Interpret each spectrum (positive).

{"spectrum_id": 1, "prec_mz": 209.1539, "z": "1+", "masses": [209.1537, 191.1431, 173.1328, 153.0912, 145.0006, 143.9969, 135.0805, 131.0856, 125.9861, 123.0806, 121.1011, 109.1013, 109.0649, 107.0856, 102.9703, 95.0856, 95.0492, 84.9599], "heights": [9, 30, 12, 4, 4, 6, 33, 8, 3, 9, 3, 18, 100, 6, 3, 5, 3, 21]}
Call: Ion formula C13H21O2+; adduct and structure open. RT = 198 s.
Annotated peaks: m/z 95.0856 C7H11+ (C6H10O2 lost); m/z 107.0856 C8H11+ (C5H10O2 lost); m/z 109.0649 C7H9O+ (C6H12O lost); m/z 109.1013 C8H13+ (C5H8O2 lost); m/z 123.0806 C8H11O+ (C5H10O lost); m/z 131.0856 C10H11+ (C3H10O2 lost); m/z 135.0805 C9H11O+ (C4H10O lost); m/z 153.0912 C9H13O2+ (C4H8 lost); m/z 173.1328 C13H17+ (2 H2O lost); m/z 191.1431 C13H19O+ (H2O lost); m/z 209.1537 C13H21O2+ (precursor)

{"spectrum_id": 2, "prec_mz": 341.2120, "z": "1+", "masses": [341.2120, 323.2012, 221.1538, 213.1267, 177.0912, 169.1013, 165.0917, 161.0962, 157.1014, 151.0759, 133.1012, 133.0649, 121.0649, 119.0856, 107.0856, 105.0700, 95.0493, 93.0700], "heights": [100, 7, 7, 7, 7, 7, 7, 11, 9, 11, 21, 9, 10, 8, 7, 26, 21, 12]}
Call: Ion formula C22H29O3+; adduct and structure open. RT = 199 s.
Annotated peaks: m/z 93.0700 C7H9+; m/z 95.0493 C6H7O+; m/z 105.0700 C8H9+; m/z 107.0856 C8H11+; m/z 119.0856 C9H11+; m/z 121.0649 C8H9O+; m/z 133.0649 C9H9O+; m/z 133.1012 C10H13+; m/z 151.0759 C9H11O2+ (C13H18O lost); m/z 157.1014 C12H13+ (C10H16O3 lost); m/z 161.0962 C11H13O+ (C11H16O2 lost); m/z 165.0917 C10H13O2+ (C12H16O lost); m/z 169.1013 C13H13+ (C9H16O3 lost); m/z 177.0912 C11H13O2+ (C11H16O lost); m/z 213.1267 C15H17O+ (C7H12O2 lost); m/z 221.1538 C14H21O2+ (C8H8O lost); m/z 323.2012 C22H27O2+ (H2O lost); m/z 341.2120 C22H29O3+ (precursor)

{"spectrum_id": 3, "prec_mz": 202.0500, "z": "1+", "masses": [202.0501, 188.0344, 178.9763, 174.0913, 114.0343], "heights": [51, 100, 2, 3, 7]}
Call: Likely formula C11H7NO3 ([M+H]+, ion C11H8NO3+). RT = 198 s.
Annotated peaks: m/z 188.0344 C10H6NO3+ (CH2 lost); m/z 202.0501 C11H8NO3+ (precursor)

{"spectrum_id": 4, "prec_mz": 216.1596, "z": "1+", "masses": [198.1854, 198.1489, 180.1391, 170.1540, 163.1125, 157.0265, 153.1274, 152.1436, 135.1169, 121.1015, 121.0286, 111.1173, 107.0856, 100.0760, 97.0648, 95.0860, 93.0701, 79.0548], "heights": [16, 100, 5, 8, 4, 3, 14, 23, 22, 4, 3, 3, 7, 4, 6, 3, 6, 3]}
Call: Likely formula C11H21NO3 ([M+H]+, ion C11H22NO3+). RT = 186 s.
Annotated peaks: m/z 93.0701 C7H9+ (C4H13NO3 lost); m/z 97.0648 C6H9O+ (C5H13NO2 lost); m/z 107.0856 C8H11+ (C3H11NO3 lost); m/z 135.1169 C10H15+ (CH7NO3 lost); m/z 152.1436 C10H18N+ (CH2O2 + H2O lost); m/z 153.1274 C10H17O+ (CH5NO2 lost); m/z 163.1125 C11H15O+ (2 H2O + NH3 lost); m/z 170.1540 C10H20NO+ (CH2O2 lost); m/z 180.1391 C11H18NO+ (2 H2O lost); m/z 198.1489 C11H20NO2+ (H2O lost)
Ranked candidates for C11H21NO3 [M+H]+: 19% 11-amino-11-oxoundecanoic acid, NC(=O)CCCCCCCCCC(=O)O (in silico); 3% 11-amino-2-oxoundecanoic acid, NCCCCCCCCCC(=O)C(=O)O; 78% none of these

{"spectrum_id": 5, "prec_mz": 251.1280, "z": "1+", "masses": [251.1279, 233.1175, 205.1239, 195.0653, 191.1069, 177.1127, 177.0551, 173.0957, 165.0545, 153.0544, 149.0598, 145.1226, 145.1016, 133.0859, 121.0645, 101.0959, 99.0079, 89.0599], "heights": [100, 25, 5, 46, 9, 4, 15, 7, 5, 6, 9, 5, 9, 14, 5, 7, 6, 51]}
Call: Likely formula C14H18O4 ([M+H]+, ion C14H19O4+). RT = 180 s.
Annotated peaks: m/z 99.0079 C4H3O3+ (C10H16O lost); m/z 101.0959 C6H13O+ (C8H6O3 lost); m/z 121.0645 C8H9O+ (C6H10O3 lost); m/z 145.1016 C11H13+ (C3H6O4 lost); m/z 149.0598 C9H9O2+ (C5H10O2 lost); m/z 153.0544 C8H9O3+ (C6H10O lost); m/z 165.0545 C9H9O3+ (C5H10O lost); m/z 173.0957 C12H13O+ (C2H6O3 lost); m/z 177.0551 C10H9O3+ (C4H10O lost); m/z 191.1069 C12H15O2+ (C2H4O2 lost); m/z 195.0653 C10H11O4+ (C4H8 lost); m/z 233.1175 C14H17O3+ (H2O lost); m/z 251.1279 C14H19O4+ (precursor)

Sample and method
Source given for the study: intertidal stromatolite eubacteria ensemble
Acquired on: Q Exactive
Preparation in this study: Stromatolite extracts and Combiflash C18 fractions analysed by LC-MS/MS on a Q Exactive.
Setting: intertidal pool
Study: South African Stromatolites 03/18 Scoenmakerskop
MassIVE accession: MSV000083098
